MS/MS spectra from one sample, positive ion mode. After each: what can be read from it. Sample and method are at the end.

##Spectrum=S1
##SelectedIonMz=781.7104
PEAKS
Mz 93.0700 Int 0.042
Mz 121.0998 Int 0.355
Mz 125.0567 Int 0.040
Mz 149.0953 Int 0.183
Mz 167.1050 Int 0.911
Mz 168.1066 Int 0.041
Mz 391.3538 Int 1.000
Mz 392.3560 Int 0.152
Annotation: Unknown. Retention time: 18.5 min.

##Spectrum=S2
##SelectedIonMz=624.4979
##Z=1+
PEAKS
Mz 95.0860 Int 0.063 [C7H11+]
Mz 109.0992 Int 0.047 [C8H13+]
Mz 123.1165 Int 0.050 [C9H15+]
Mz 137.1312 Int 0.172 [C10H17+]
Mz 149.1307 Int 0.048
Mz 177.1618 Int 0.049 [C13H21+]
Mz 191.1749 Int 0.054
Mz 203.1773 Int 0.049 [C15H23+]
Mz 205.1919 Int 0.054
Mz 219.2076 Int 0.052
Mz 259.2397 Int 0.097 [C19H31+]
Mz 271.2391 Int 0.044 [C20H31+]
Mz 409.3798 Int 1.000 [C30H49+]
Mz 410.3820 Int 0.176
Annotation: C40H66NO4+; most likely C40H62O4 as [M+NH4]+. No structure assigned. Confidence 0.97. Retention time: 18.6 min.

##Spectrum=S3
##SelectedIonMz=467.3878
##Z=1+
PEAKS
Mz 95.0852 Int 0.066 [C7H11+]
Mz 109.0995 Int 0.160 [C8H13+]
Mz 123.1174 Int 0.066 [C9H15+]
Mz 177.1642 Int 0.065 [C13H21+]
Mz 189.1638 Int 0.313 [C14H21+]
Mz 191.1783 Int 0.255 [C14H23+]
Mz 203.1786 Int 0.209 [C15H23+]
Mz 205.1937 Int 0.186 [C15H25+]
Mz 217.1955 Int 0.195 [C16H25+]
Mz 245.2281 Int 0.057 [C18H29+]
Mz 249.1867 Int 0.149 [C16H25O2+]
Mz 407.3642 Int 0.380 [C30H47+]
Mz 408.3683 Int 0.114
Mz 467.3873 Int 1.000 [precursor]
Annotation: Composition C32H51O2+; not identified further. Confidence 1.00. Retention time: 18.6 min.

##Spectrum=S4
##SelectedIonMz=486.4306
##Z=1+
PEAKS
Mz 95.0843 Int 0.050 [C7H11+]
Mz 109.1007 Int 0.045 [C8H13+]
Mz 137.1324 Int 0.085 [C10H17+]
Mz 163.1472 Int 0.052 [C12H19+]
Mz 191.1787 Int 0.210 [C14H23+]
Mz 203.1784 Int 0.040 [C15H23+]
Mz 205.1938 Int 0.063 [C15H25+]
Mz 219.2097 Int 0.146 [C16H27+]
Mz 259.2409 Int 0.066 [C19H31+]
Mz 409.3829 Int 1.000 [C30H49+]
Mz 410.3860 Int 0.203
Mz 469.4035 Int 0.142 [C32H53O2+]
Annotation: Composition C32H56NO2+; not identified further. Confidence 0.99. Retention time: 18.7 min.

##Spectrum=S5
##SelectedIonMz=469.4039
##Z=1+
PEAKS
Mz 95.0847 Int 0.158 [C7H11+]
Mz 109.1004 Int 0.249 [C8H13+]
Mz 123.1160 Int 0.129 [C9H15+]
Mz 149.1312 Int 0.151
Mz 163.1480 Int 0.192 [C12H19+]
Mz 191.1790 Int 1.000 [C14H23+]
Mz 192.1828 Int 0.088
Mz 203.1789 Int 0.109 [C15H23+]
Mz 205.1942 Int 0.349 [C15H25+]
Mz 219.2097 Int 0.693 [C16H27+]
Mz 220.2126 Int 0.085
Mz 409.3825 Int 0.410 [C30H49+]
Mz 410.3867 Int 0.082
Mz 469.4027 Int 0.295 [precursor]
Annotation: Composition C32H53O2+; not identified further. Confidence 0.99. Retention time: 18.8 min.

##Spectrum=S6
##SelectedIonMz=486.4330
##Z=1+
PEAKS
Mz 137.1323 Int 0.072 [C10H17+]
Mz 149.1332 Int 0.041
Mz 191.1794 Int 0.165 [C14H23+]
Mz 203.1789 Int 0.042 [C15H23+]
Mz 205.1950 Int 0.057 [C15H25+]
Mz 219.2104 Int 0.131 [C16H27+]
Mz 259.2407 Int 0.073 [C19H31+]
Mz 409.3848 Int 1.000 [C30H49+]
Mz 410.3870 Int 0.190
Mz 469.4035 Int 0.135 [C32H53O2+]
Annotation: C32H56NO2+; most likely C32H52O2 as [M+NH4]+. No structure assigned. Class: Prenol lipids. Confidence 0.94. Retention time: 18.8 min.
Possible structures for C32H52O2 [M+NH4]+ (probability): lupeol acetate, C=C(C)C1CCC2(C)CCC3(C)C(CCC4C5(C)CCC(OC(C)=O)C(C)(C)C5CCC43C)C12, p=0.19 | taraxasterol acetate, C=C1CCC2(C)CCC3(C)C(CCC4C5(C)CCC(OC(C)=O)C(C)(C)C5CCC43C)C2C1C, p=0.12 | Germanicol acetate, CC(=O)OC1CCC2(C)C(CCC3(C)C2CCC2C4=CC(C)(C)CCC4(C)CCC23C)C1(C)C, p=0.09 | something else, p=0.60

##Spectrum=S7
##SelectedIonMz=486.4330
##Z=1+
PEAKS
Mz 95.0857 Int 0.056 [C7H11+]
Mz 109.1011 Int 0.054 [C8H13+]
Mz 123.1166 Int 0.042 [C9H15+]
Mz 137.1330 Int 0.105 [C10H17+]
Mz 149.1332 Int 0.057
Mz 163.1479 Int 0.045 [C12H19+]
Mz 191.1800 Int 0.197 [C14H23+]
Mz 203.1800 Int 0.043 [C15H23+]
Mz 205.1950 Int 0.068 [C15H25+]
Mz 219.2115 Int 0.155 [C16H27+]
Mz 259.2425 Int 0.092 [C19H31+]
Mz 409.3859 Int 1.000 [C30H49+]
Mz 410.3871 Int 0.153
Mz 469.4067 Int 0.104 [C32H53O2+]
Annotation: C32H56NO2+; most likely C32H52O2 as [M+NH4]+. No structure assigned. Confidence 0.94. Retention time: 18.8 min.
Possible structures for C32H52O2 [M+NH4]+ (probability): lupeol acetate, C=C(C)C1CCC2(C)CCC3(C)C(CCC4C5(C)CCC(OC(C)=O)C(C)(C)C5CCC43C)C12, p=0.19 | taraxasterol acetate, C=C1CCC2(C)CCC3(C)C(CCC4C5(C)CCC(OC(C)=O)C(C)(C)C5CCC43C)C2C1C, p=0.12 | Germanicol acetate, CC(=O)OC1CCC2(C)C(CCC3(C)C2CCC2C4=CC(C)(C)CCC4(C)CCC23C)C1(C)C, p=0.09 | something else, p=0.60

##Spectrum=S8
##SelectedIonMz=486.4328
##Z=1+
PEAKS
Mz 95.0852 Int 0.063 [C7H11+]
Mz 109.1010 Int 0.051 [C8H13+]
Mz 123.1166 Int 0.046 [C9H15+]
Mz 137.1333 Int 0.109 [C10H17+]
Mz 149.1324 Int 0.051
Mz 163.1488 Int 0.050 [C12H19+]
Mz 191.1807 Int 0.214 [C14H23+]
Mz 203.1789 Int 0.046 [C15H23+]
Mz 205.1951 Int 0.069 [C15H25+]
Mz 219.2120 Int 0.168 [C16H27+]
Mz 259.2436 Int 0.084 [C19H31+]
Mz 409.3861 Int 1.000 [C30H49+]
Mz 410.3879 Int 0.148
Mz 469.4061 Int 0.097 [C32H53O2+]
Annotation: C32H56NO2+; most likely C32H52O2 as [M+NH4]+. No structure assigned. Class: Prenol lipids. Confidence 0.94. Retention time: 18.8 min.
Possible structures for C32H52O2 [M+NH4]+ (probability): lupeol acetate, C=C(C)C1CCC2(C)CCC3(C)C(CCC4C5(C)CCC(OC(C)=O)C(C)(C)C5CCC43C)C12, p=0.19 | taraxasterol acetate, C=C1CCC2(C)CCC3(C)C(CCC4C5(C)CCC(OC(C)=O)C(C)(C)C5CCC43C)C2C1C, p=0.12 | Germanicol acetate, CC(=O)OC1CCC2(C)C(CCC3(C)C2CCC2C4=CC(C)(C)CCC4(C)CCC23C)C1(C)C, p=0.09 | something else, p=0.60

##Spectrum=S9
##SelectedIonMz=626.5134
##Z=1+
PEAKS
Mz 109.1014 Int 0.196 [C8H13+]
Mz 135.1161 Int 0.147 [C10H15+]
Mz 161.1339 Int 0.148
Mz 163.1482 Int 0.138 [C12H19+]
Mz 177.1648 Int 0.186 [C13H21+]
Mz 187.1488 Int 0.182 [C14H19+]
Mz 189.1643 Int 0.151 [C14H21+]
Mz 203.1805 Int 0.489 [C15H23+]
Mz 217.1970 Int 0.154 [C16H25+]
Mz 229.1963 Int 0.207 [C17H25+]
Mz 325.2903 Int 0.259 [C24H37+]
Mz 407.3694 Int 1.000 [C30H47+]
Mz 408.3750 Int 0.191
Mz 441.3755 Int 0.398 [C30H49O2+]
Annotation: C40H68NO4+; most likely C40H64O4 as [M+NH4]+. No structure assigned. Confidence 0.90. Retention time: 18.8 min.

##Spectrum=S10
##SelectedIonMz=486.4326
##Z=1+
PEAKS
Mz 95.0851 Int 0.050 [C7H11+]
Mz 109.1007 Int 0.051 [C8H13+]
Mz 137.1331 Int 0.088 [C10H17+]
Mz 149.1332 Int 0.044
Mz 163.1493 Int 0.044 [C12H19+]
Mz 191.1801 Int 0.198 [C14H23+]
Mz 203.1807 Int 0.042 [C15H23+]
Mz 205.1960 Int 0.059 [C15H25+]
Mz 217.1968 Int 0.045 [C16H25+]
Mz 219.2123 Int 0.157 [C16H27+]
Mz 259.2430 Int 0.082 [C19H31+]
Mz 409.3866 Int 1.000 [C30H49+]
Mz 410.3884 Int 0.169
Mz 469.4074 Int 0.117 [C32H53O2+]
Annotation: C32H56NO2+; most likely C32H52O2 as [M+NH4]+. No structure assigned. Confidence 0.94. Retention time: 18.8 min.
Possible structures for C32H52O2 [M+NH4]+ (probability): lupeol acetate, C=C(C)C1CCC2(C)CCC3(C)C(CCC4C5(C)CCC(OC(C)=O)C(C)(C)C5CCC43C)C12, p=0.19 | taraxasterol acetate, C=C1CCC2(C)CCC3(C)C(CCC4C5(C)CCC(OC(C)=O)C(C)(C)C5CCC43C)C2C1C, p=0.12 | Germanicol acetate, CC(=O)OC1CCC2(C)C(CCC3(C)C2CCC2C4=CC(C)(C)CCC4(C)CCC23C)C1(C)C, p=0.09 | something else, p=0.60

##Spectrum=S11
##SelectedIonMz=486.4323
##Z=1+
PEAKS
Mz 95.0858 Int 0.049 [C7H11+]
Mz 137.1329 Int 0.077 [C10H17+]
Mz 163.1478 Int 0.041 [C12H19+]
Mz 191.1805 Int 0.180 [C14H23+]
Mz 205.1962 Int 0.059 [C15H25+]
Mz 219.2117 Int 0.150 [C16H27+]
Mz 259.2425 Int 0.063 [C19H31+]
Mz 409.3868 Int 1.000 [C30H49+]
Mz 410.3895 Int 0.187
Mz 469.4075 Int 0.144 [C32H53O2+]
Annotation: C32H56NO2+; most likely C32H52O2 as [M+NH4]+. No structure assigned. Confidence 0.94. Retention time: 18.8 min.
Possible structures for C32H52O2 [M+NH4]+ (probability): lupeol acetate, C=C(C)C1CCC2(C)CCC3(C)C(CCC4C5(C)CCC(OC(C)=O)C(C)(C)C5CCC43C)C12, p=0.19 | taraxasterol acetate, C=C1CCC2(C)CCC3(C)C(CCC4C5(C)CCC(OC(C)=O)C(C)(C)C5CCC43C)C2C1C, p=0.12 | Germanicol acetate, CC(=O)OC1CCC2(C)C(CCC3(C)C2CCC2C4=CC(C)(C)CCC4(C)CCC23C)C1(C)C, p=0.09 | something else, p=0.60

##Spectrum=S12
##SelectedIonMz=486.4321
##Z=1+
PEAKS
Mz 137.1328 Int 0.064 [C10H17+]
Mz 191.1804 Int 0.164 [C14H23+]
Mz 205.1956 Int 0.050 [C15H25+]
Mz 219.2119 Int 0.145 [C16H27+]
Mz 259.2426 Int 0.065 [C19H31+]
Mz 409.3865 Int 1.000 [C30H49+]
Mz 410.3894 Int 0.186
Mz 469.4059 Int 0.138 [C32H53O2+]
Annotation: C32H56NO2+; most likely C32H52O2 as [M+NH4]+. No structure assigned. Class: Prenol lipids. Confidence 0.94. Retention time: 18.8 min.
Possible structures for C32H52O2 [M+NH4]+ (probability): lupeol acetate, C=C(C)C1CCC2(C)CCC3(C)C(CCC4C5(C)CCC(OC(C)=O)C(C)(C)C5CCC43C)C12, p=0.19 | taraxasterol acetate, C=C1CCC2(C)CCC3(C)C(CCC4C5(C)CCC(OC(C)=O)C(C)(C)C5CCC43C)C2C1C, p=0.12 | Germanicol acetate, CC(=O)OC1CCC2(C)C(CCC3(C)C2CCC2C4=CC(C)(C)CCC4(C)CCC23C)C1(C)C, p=0.09 | something else, p=0.60

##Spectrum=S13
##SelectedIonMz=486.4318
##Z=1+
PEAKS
Mz 137.1333 Int 0.056 [C10H17+]
Mz 191.1805 Int 0.163 [C14H23+]
Mz 205.1953 Int 0.054 [C15H25+]
Mz 219.2120 Int 0.150 [C16H27+]
Mz 259.2431 Int 0.066 [C19H31+]
Mz 409.3869 Int 1.000 [C30H49+]
Mz 410.3883 Int 0.182
Mz 469.4067 Int 0.122 [C32H53O2+]
Annotation: C32H56NO2+; most likely C32H52O2 as [M+NH4]+. No structure assigned. Confidence 0.94. Retention time: 18.8 min.
Possible structures for C32H52O2 [M+NH4]+ (probability): lupeol acetate, C=C(C)C1CCC2(C)CCC3(C)C(CCC4C5(C)CCC(OC(C)=O)C(C)(C)C5CCC43C)C12, p=0.19 | taraxasterol acetate, C=C1CCC2(C)CCC3(C)C(CCC4C5(C)CCC(OC(C)=O)C(C)(C)C5CCC43C)C2C1C, p=0.12 | Germanicol acetate, CC(=O)OC1CCC2(C)C(CCC3(C)C2CCC2C4=CC(C)(C)CCC4(C)CCC23C)C1(C)C, p=0.09 | something else, p=0.60

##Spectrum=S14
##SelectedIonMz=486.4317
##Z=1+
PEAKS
Mz 137.1318 Int 0.070 [C10H17+]
Mz 191.1790 Int 0.173 [C14H23+]
Mz 205.1945 Int 0.059 [C15H25+]
Mz 219.2095 Int 0.151 [C16H27+]
Mz 259.2406 Int 0.066 [C19H31+]
Mz 409.3832 Int 1.000 [C30H49+]
Mz 410.3851 Int 0.175
Mz 469.4029 Int 0.140 [C32H53O2+]
Annotation: Composition C32H56NO2+; not identified further. Class: Prenol lipids. Confidence 0.99. Retention time: 18.9 min.

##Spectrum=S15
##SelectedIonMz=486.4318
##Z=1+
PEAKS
Mz 137.1305 Int 0.060 [C10H17+]
Mz 191.1784 Int 0.179 [C14H23+]
Mz 203.1780 Int 0.041 [C15H23+]
Mz 205.1939 Int 0.049 [C15H25+]
Mz 219.2089 Int 0.152 [C16H27+]
Mz 259.2409 Int 0.072 [C19H31+]
Mz 409.3825 Int 1.000 [C30H49+]
Mz 410.3833 Int 0.195
Mz 469.4025 Int 0.126 [C32H53O2+]
Annotation: C32H56NO2+; most likely C32H52O2 as [M+NH4]+. No structure assigned. Confidence 0.94. Retention time: 18.9 min.
Possible structures for C32H52O2 [M+NH4]+ (probability): lupeol acetate, C=C(C)C1CCC2(C)CCC3(C)C(CCC4C5(C)CCC(OC(C)=O)C(C)(C)C5CCC43C)C12, p=0.19 | taraxasterol acetate, C=C1CCC2(C)CCC3(C)C(CCC4C5(C)CCC(OC(C)=O)C(C)(C)C5CCC43C)C2C1C, p=0.12 | Germanicol acetate, CC(=O)OC1CCC2(C)C(CCC3(C)C2CCC2C4=CC(C)(C)CCC4(C)CCC23C)C1(C)C, p=0.09 | something else, p=0.60

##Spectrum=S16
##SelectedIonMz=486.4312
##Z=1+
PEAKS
Mz 137.1316 Int 0.054 [C10H17+]
Mz 191.1776 Int 0.158 [C14H23+]
Mz 205.1931 Int 0.049 [C15H25+]
Mz 219.2083 Int 0.139 [C16H27+]
Mz 259.2395 Int 0.068 [C19H31+]
Mz 409.3820 Int 1.000 [C30H49+]
Mz 410.3845 Int 0.178
Mz 469.4010 Int 0.125 [C32H53O2+]
Annotation: C32H56NO2+; most likely C32H52O2 as [M+NH4]+. No structure assigned. Class: Prenol lipids. Confidence 0.94. Retention time: 18.9 min.
Possible structures for C32H52O2 [M+NH4]+ (probability): lupeol acetate, C=C(C)C1CCC2(C)CCC3(C)C(CCC4C5(C)CCC(OC(C)=O)C(C)(C)C5CCC43C)C12, p=0.19 | taraxasterol acetate, C=C1CCC2(C)CCC3(C)C(CCC4C5(C)CCC(OC(C)=O)C(C)(C)C5CCC43C)C2C1C, p=0.12 | Germanicol acetate, CC(=O)OC1CCC2(C)C(CCC3(C)C2CCC2C4=CC(C)(C)CCC4(C)CCC23C)C1(C)C, p=0.09 | something else, p=0.60

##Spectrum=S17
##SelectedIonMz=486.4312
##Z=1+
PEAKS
Mz 137.1311 Int 0.054 [C10H17+]
Mz 191.1783 Int 0.176 [C14H23+]
Mz 205.1934 Int 0.058 [C15H25+]
Mz 219.2091 Int 0.146 [C16H27+]
Mz 259.2411 Int 0.066 [C19H31+]
Mz 409.3826 Int 1.000 [C30H49+]
Mz 410.3848 Int 0.189
Mz 469.4029 Int 0.127 [C32H53O2+]
Annotation: C32H56NO2+; most likely C32H52O2 as [M+NH4]+. No structure assigned. Confidence 0.94. Retention time: 18.9 min.
Possible structures for C32H52O2 [M+NH4]+ (probability): lupeol acetate, C=C(C)C1CCC2(C)CCC3(C)C(CCC4C5(C)CCC(OC(C)=O)C(C)(C)C5CCC43C)C12, p=0.19 | taraxasterol acetate, C=C1CCC2(C)CCC3(C)C(CCC4C5(C)CCC(OC(C)=O)C(C)(C)C5CCC43C)C2C1C, p=0.12 | Germanicol acetate, CC(=O)OC1CCC2(C)C(CCC3(C)C2CCC2C4=CC(C)(C)CCC4(C)CCC23C)C1(C)C, p=0.09 | something else, p=0.60

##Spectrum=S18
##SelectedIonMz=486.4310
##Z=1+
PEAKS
Mz 137.1316 Int 0.069 [C10H17+]
Mz 163.1478 Int 0.046 [C12H19+]
Mz 191.1796 Int 0.171 [C14H23+]
Mz 205.1950 Int 0.053 [C15H25+]
Mz 219.2097 Int 0.135 [C16H27+]
Mz 259.2423 Int 0.070 [C19H31+]
Mz 409.3841 Int 1.000 [C30H49+]
Mz 410.3879 Int 0.176
Mz 469.4052 Int 0.125 [C32H53O2+]
Annotation: Composition C32H56NO2+; not identified further. Class: Prenol lipids. Confidence 0.99. Retention time: 18.9 min.

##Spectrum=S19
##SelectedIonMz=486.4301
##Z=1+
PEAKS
Mz 95.0858 Int 0.067 [C7H11+]
Mz 109.1002 Int 0.079 [C8H13+]
Mz 137.1327 Int 0.135 [C10H17+]
Mz 163.1468 Int 0.057 [C12H19+]
Mz 191.1786 Int 0.261 [C14H23+]
Mz 203.1784 Int 0.070 [C15H23+]
Mz 205.1952 Int 0.092 [C15H25+]
Mz 217.1939 Int 0.056 [C16H25+]
Mz 219.2096 Int 0.193 [C16H27+]
Mz 259.2415 Int 0.103 [C19H31+]
Mz 271.2412 Int 0.052 [C20H31+]
Mz 409.3842 Int 1.000 [C30H49+]
Mz 410.3844 Int 0.220
Mz 469.4033 Int 0.130 [C32H53O2+]
Annotation: Composition C32H56NO2+; not identified further. Confidence 0.99. Retention time: 18.9 min.

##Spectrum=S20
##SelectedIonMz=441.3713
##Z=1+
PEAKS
Mz 81.0710 Int 0.084 [C6H9+]
Mz 95.0849 Int 0.172 [C7H11+]
Mz 109.1019 Int 0.121 [C8H13+]
Mz 123.1157 Int 0.086 [C9H15+]
Mz 135.1144 Int 0.121
Mz 137.1327 Int 0.344 [C10H17+]
Mz 189.1627 Int 0.089 [C14H21+]
Mz 191.1763 Int 0.192
Mz 203.1787 Int 0.148 [C15H23+]
Mz 217.1945 Int 0.094 [C16H25+]
Mz 407.3665 Int 0.114
Mz 423.3625 Int 0.150 [C30H47O+]
Mz 425.3831 Int 0.091
Mz 441.3714 Int 1.000 [precursor]
Annotation: Composition C30H49O2+; not identified further. Confidence 1.00. Retention time: 18.9 min.

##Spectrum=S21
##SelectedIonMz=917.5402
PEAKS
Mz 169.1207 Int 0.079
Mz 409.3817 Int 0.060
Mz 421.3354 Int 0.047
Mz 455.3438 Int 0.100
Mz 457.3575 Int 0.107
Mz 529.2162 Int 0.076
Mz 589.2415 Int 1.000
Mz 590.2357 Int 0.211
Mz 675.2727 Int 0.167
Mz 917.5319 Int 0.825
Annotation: Unknown. Retention time: 19.0 min.

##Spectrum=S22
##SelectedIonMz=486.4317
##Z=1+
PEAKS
Mz 95.0829 Int 0.067
Mz 123.1150 Int 0.062 [C9H15+]
Mz 137.1304 Int 0.092 [C10H17+]
Mz 149.1307 Int 0.109
Mz 163.1454 Int 0.064
Mz 191.1774 Int 0.182 [C14H23+]
Mz 209.1881 Int 0.161 [C14H25O+]
Mz 219.2067 Int 0.132
Mz 227.2006 Int 0.125 [C14H27O2+]
Mz 259.2392 Int 0.072 [C19H31+]
Mz 367.3518 Int 0.150
Mz 409.3792 Int 1.000 [C30H49+]
Mz 410.3835 Int 0.209
Mz 469.4005 Int 0.181 [C32H53O2+]
Annotation: C32H56NO2+; most likely C32H52O2 as [M+NH4]+. No structure assigned. Confidence 0.91. Retention time: 19.1 min.
Possible structures for C32H52O2 [M+NH4]+ (probability): lupeol acetate, C=C(C)C1CCC2(C)CCC3(C)C(CCC4C5(C)CCC(OC(C)=O)C(C)(C)C5CCC43C)C12, p=0.18 | taraxasterol acetate, C=C1CCC2(C)CCC3(C)C(CCC4C5(C)CCC(OC(C)=O)C(C)(C)C5CCC43C)C2C1C, p=0.12 | Germanicol acetate, CC(=O)OC1CCC2(C)C(CCC3(C)C2CCC2C4=CC(C)(C)CCC4(C)CCC23C)C1(C)C, p=0.09 | something else, p=0.61

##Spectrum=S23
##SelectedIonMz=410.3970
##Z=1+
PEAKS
Mz 95.0853 Int 0.048 [C7H11+]
Mz 123.1162 Int 0.106 [C9H15+]
Mz 141.0905 Int 0.290 [C8H13O2+]
Mz 169.1220 Int 1.000 [C10H17O2+]
Mz 170.1248 Int 0.072
Mz 393.3717 Int 0.263 [C26H49O2+]
Mz 394.3743 Int 0.050
Annotation: Level 4: C26H51NO2 | [M+H]+. Retention time: 19.2 min.

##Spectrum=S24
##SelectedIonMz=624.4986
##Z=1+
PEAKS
Mz 137.1294 Int 0.061
Mz 177.1616 Int 0.157 [C13H21+]
Mz 191.1768 Int 0.084 [C14H23+]
Mz 203.1767 Int 0.044 [C15H23+]
Mz 205.1928 Int 0.085 [C15H25+]
Mz 217.1908 Int 0.046
Mz 231.2075 Int 0.114 [C17H27+]
Mz 259.2385 Int 0.068 [C19H31+]
Mz 409.3782 Int 1.000 [C30H49+]
Mz 410.3816 Int 0.192
Annotation: C40H66NO4+; most likely C40H62O4 as [M+NH4]+. No structure assigned. Confidence 0.97. Retention time: 19.3 min.

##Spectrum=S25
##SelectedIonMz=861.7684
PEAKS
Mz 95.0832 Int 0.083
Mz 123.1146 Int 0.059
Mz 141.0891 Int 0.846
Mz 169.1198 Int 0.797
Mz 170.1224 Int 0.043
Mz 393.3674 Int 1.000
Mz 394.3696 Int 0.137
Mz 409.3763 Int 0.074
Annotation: Unknown. Retention time: 19.3 min.

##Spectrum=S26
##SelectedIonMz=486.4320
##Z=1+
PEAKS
Mz 177.1613 Int 0.122 [C13H21+]
Mz 191.1779 Int 0.173 [C14H23+]
Mz 203.1773 Int 0.041 [C15H23+]
Mz 205.1928 Int 0.080 [C15H25+]
Mz 217.1925 Int 0.041 [C16H25+]
Mz 219.2088 Int 0.156 [C16H27+]
Mz 231.2079 Int 0.050 [C17H27+]
Mz 259.2383 Int 0.040
Mz 409.3803 Int 1.000 [C30H49+]
Mz 410.3835 Int 0.173
Mz 469.4004 Int 0.230 [C32H53O2+]
Mz 470.4041 Int 0.046
Annotation: C32H56NO2+; most likely C32H52O2 as [M+NH4]+. No structure assigned. Class: Prenol lipids. Confidence 0.94. Retention time: 19.4 min.
Possible structures for C32H52O2 [M+NH4]+ (probability): lupeol acetate, C=C(C)C1CCC2(C)CCC3(C)C(CCC4C5(C)CCC(OC(C)=O)C(C)(C)C5CCC43C)C12, p=0.19 | taraxasterol acetate, C=C1CCC2(C)CCC3(C)C(CCC4C5(C)CCC(OC(C)=O)C(C)(C)C5CCC43C)C2C1C, p=0.12 | Germanicol acetate, CC(=O)OC1CCC2(C)C(CCC3(C)C2CCC2C4=CC(C)(C)CCC4(C)CCC23C)C1(C)C, p=0.09 | something else, p=0.60

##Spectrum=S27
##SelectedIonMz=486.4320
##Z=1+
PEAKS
Mz 177.1616 Int 0.122 [C13H21+]
Mz 191.1773 Int 0.184 [C14H23+]
Mz 203.1770 Int 0.040 [C15H23+]
Mz 205.1934 Int 0.084 [C15H25+]
Mz 217.1929 Int 0.041 [C16H25+]
Mz 219.2088 Int 0.157 [C16H27+]
Mz 231.2070 Int 0.046
Mz 259.2388 Int 0.041 [C19H31+]
Mz 409.3815 Int 1.000 [C30H49+]
Mz 410.3828 Int 0.190
Mz 469.4012 Int 0.306 [C32H53O2+]
Mz 470.4021 Int 0.056
Annotation: C32H56NO2+; most likely C32H52O2 as [M+NH4]+. No structure assigned. Class: Prenol lipids. Confidence 0.94. Retention time: 19.4 min.
Possible structures for C32H52O2 [M+NH4]+ (probability): lupeol acetate, C=C(C)C1CCC2(C)CCC3(C)C(CCC4C5(C)CCC(OC(C)=O)C(C)(C)C5CCC43C)C12, p=0.19 | taraxasterol acetate, C=C1CCC2(C)CCC3(C)C(CCC4C5(C)CCC(OC(C)=O)C(C)(C)C5CCC43C)C2C1C, p=0.12 | Germanicol acetate, CC(=O)OC1CCC2(C)C(CCC3(C)C2CCC2C4=CC(C)(C)CCC4(C)CCC23C)C1(C)C, p=0.09 | something else, p=0.60

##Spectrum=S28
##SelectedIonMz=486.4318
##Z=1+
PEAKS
Mz 177.1641 Int 0.138 [C13H21+]
Mz 191.1791 Int 0.208 [C14H23+]
Mz 203.1779 Int 0.050 [C15H23+]
Mz 205.1948 Int 0.090 [C15H25+]
Mz 217.1942 Int 0.044 [C16H25+]
Mz 219.2109 Int 0.164 [C16H27+]
Mz 231.2104 Int 0.051 [C17H27+]
Mz 259.2420 Int 0.042 [C19H31+]
Mz 409.3847 Int 1.000 [C30H49+]
Mz 410.3868 Int 0.191
Mz 469.4054 Int 0.362 [C32H53O2+]
Mz 470.4089 Int 0.063
Annotation: Composition C32H56NO2+; not identified further. Class: Prenol lipids. Confidence 0.99. Retention time: 19.4 min.

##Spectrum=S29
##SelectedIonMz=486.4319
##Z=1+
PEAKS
Mz 177.1639 Int 0.120 [C13H21+]
Mz 191.1790 Int 0.189 [C14H23+]
Mz 203.1776 Int 0.041 [C15H23+]
Mz 205.1942 Int 0.083 [C15H25+]
Mz 217.1955 Int 0.045 [C16H25+]
Mz 219.2105 Int 0.157 [C16H27+]
Mz 231.2103 Int 0.043 [C17H27+]
Mz 259.2413 Int 0.041 [C19H31+]
Mz 409.3846 Int 1.000 [C30H49+]
Mz 410.3872 Int 0.185
Mz 469.4044 Int 0.323 [C32H53O2+]
Mz 470.4066 Int 0.057
Annotation: Composition C32H56NO2+; not identified further. Confidence 0.99. Retention time: 19.4 min.

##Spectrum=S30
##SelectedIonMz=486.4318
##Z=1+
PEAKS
Mz 177.1637 Int 0.134 [C13H21+]
Mz 191.1793 Int 0.195 [C14H23+]
Mz 203.1791 Int 0.052 [C15H23+]
Mz 205.1951 Int 0.094 [C15H25+]
Mz 217.1949 Int 0.048 [C16H25+]
Mz 219.2102 Int 0.156 [C16H27+]
Mz 231.2095 Int 0.047 [C17H27+]
Mz 259.2410 Int 0.043 [C19H31+]
Mz 409.3849 Int 1.000 [C30H49+]
Mz 410.3857 Int 0.182
Mz 469.4042 Int 0.281 [C32H53O2+]
Mz 470.4063 Int 0.058
Annotation: Composition C32H56NO2+; not identified further. Confidence 0.99. Retention time: 19.4 min.

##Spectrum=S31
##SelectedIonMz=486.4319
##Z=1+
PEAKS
Mz 95.0844 Int 0.061 [C7H11+]
Mz 109.0997 Int 0.055 [C8H13+]
Mz 149.1306 Int 0.048
Mz 177.1627 Int 0.260 [C13H21+]
Mz 191.1787 Int 0.346 [C14H23+]
Mz 203.1788 Int 0.074 [C15H23+]
Mz 205.1936 Int 0.133 [C15H25+]
Mz 217.1949 Int 0.083 [C16H25+]
Mz 219.2100 Int 0.270 [C16H27+]
Mz 231.2092 Int 0.072 [C17H27+]
Mz 259.2432 Int 0.054 [C19H31+]
Mz 409.3818 Int 1.000 [C30H49+]
Mz 410.3856 Int 0.217
Mz 469.4026 Int 0.255 [C32H53O2+]
Annotation: C32H56NO2+; most likely C32H52O2 as [M+NH4]+. No structure assigned. Confidence 0.94. Retention time: 19.4 min.
Possible structures for C32H52O2 [M+NH4]+ (probability): lupeol acetate, C=C(C)C1CCC2(C)CCC3(C)C(CCC4C5(C)CCC(OC(C)=O)C(C)(C)C5CCC43C)C12, p=0.19 | taraxasterol acetate, C=C1CCC2(C)CCC3(C)C(CCC4C5(C)CCC(OC(C)=O)C(C)(C)C5CCC43C)C2C1C, p=0.12 | Germanicol acetate, CC(=O)OC1CCC2(C)C(CCC3(C)C2CCC2C4=CC(C)(C)CCC4(C)CCC23C)C1(C)C, p=0.09 | something else, p=0.60

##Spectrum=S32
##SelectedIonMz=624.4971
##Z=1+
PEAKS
Mz 95.0847 Int 0.042 [C7H11+]
Mz 109.1019 Int 0.053 [C8H13+]
Mz 137.1318 Int 0.046 [C10H17+]
Mz 165.0907 Int 0.042 [C10H13O2+]
Mz 177.1600 Int 0.086
Mz 191.1753 Int 0.072
Mz 205.1904 Int 0.064
Mz 231.2067 Int 0.100
Mz 259.2383 Int 0.090
Mz 271.2381 Int 0.062
Mz 409.3796 Int 1.000 [C30H49+]
Mz 410.3803 Int 0.151
Annotation: C40H66NO4+; most likely C40H62O4 as [M+NH4]+. No structure assigned. Confidence 0.96. Retention time: 19.4 min.

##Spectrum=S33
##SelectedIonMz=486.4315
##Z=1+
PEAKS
Mz 109.0997 Int 0.074 [C8H13+]
Mz 149.1310 Int 0.051
Mz 177.1623 Int 0.241 [C13H21+]
Mz 191.1775 Int 0.347 [C14H23+]
Mz 203.1763 Int 0.051
Mz 205.1937 Int 0.143 [C15H25+]
Mz 217.1904 Int 0.068
Mz 219.2083 Int 0.272 [C16H27+]
Mz 231.2074 Int 0.077
Mz 259.2416 Int 0.067 [C19H31+]
Mz 409.3811 Int 1.000 [C30H49+]
Mz 410.3834 Int 0.229
Mz 469.4011 Int 0.251 [C32H53O2+]
Mz 470.4078 Int 0.058
Annotation: C32H56NO2+; most likely C32H52O2 as [M+NH4]+. No structure assigned. Confidence 0.94. Retention time: 19.4 min.
Possible structures for C32H52O2 [M+NH4]+ (probability): lupeol acetate, C=C(C)C1CCC2(C)CCC3(C)C(CCC4C5(C)CCC(OC(C)=O)C(C)(C)C5CCC43C)C12, p=0.19 | taraxasterol acetate, C=C1CCC2(C)CCC3(C)C(CCC4C5(C)CCC(OC(C)=O)C(C)(C)C5CCC43C)C2C1C, p=0.12 | Germanicol acetate, CC(=O)OC1CCC2(C)C(CCC3(C)C2CCC2C4=CC(C)(C)CCC4(C)CCC23C)C1(C)C, p=0.09 | something else, p=0.60

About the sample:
Source: Euphorbia milii
Acquired on: Maxis II q-TOF
Preparation in this study: Plant extracts analysed on a Maxis II q-TOF with MS2 acquisition; solvent blanks and pooled QC injections interspersed.
Title: Various plant parts
MassIVE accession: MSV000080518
